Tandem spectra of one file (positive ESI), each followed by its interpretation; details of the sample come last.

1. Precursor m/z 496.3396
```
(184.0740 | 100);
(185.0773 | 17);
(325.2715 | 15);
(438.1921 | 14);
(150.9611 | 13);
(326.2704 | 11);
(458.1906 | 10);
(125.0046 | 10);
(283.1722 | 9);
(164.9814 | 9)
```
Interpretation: Ion formula C24H51NO7P+; adduct and structure open. Likely class: Glycerophospholipids. It comes off at 6.6 min.

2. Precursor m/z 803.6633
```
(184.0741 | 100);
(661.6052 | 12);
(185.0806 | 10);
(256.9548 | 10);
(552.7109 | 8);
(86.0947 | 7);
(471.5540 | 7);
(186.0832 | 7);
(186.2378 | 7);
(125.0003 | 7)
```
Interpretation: Ion formula C45H92N2O7P+; adduct and structure open. Likely class: Glycerophospholipids. It comes off at 7.3 min.

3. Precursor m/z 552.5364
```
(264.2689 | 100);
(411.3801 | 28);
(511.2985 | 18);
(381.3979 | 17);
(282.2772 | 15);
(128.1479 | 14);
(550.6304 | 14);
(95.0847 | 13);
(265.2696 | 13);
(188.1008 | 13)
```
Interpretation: ceramide; Cer 18:1;O2/17:0; C35H69NO3; [M+H]+. It comes off at 9.3 min.

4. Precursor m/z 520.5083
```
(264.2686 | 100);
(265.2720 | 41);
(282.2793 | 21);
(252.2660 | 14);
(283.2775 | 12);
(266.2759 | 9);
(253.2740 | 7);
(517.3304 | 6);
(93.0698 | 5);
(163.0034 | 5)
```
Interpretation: [M+H-H2O]+ of Cer 18:1;O2/16:0, C34H67NO3 (rule-based lipid annotation). It comes off at 12.6 min.

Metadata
Organism listed for the study: Homo sapiens
Instrument: maXis
Study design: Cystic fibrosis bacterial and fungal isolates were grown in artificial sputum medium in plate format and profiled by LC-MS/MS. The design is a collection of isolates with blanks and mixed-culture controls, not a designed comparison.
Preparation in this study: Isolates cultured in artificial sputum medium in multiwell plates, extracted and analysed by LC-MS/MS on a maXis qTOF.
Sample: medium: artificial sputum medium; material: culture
Title: CF Strains ASM Media
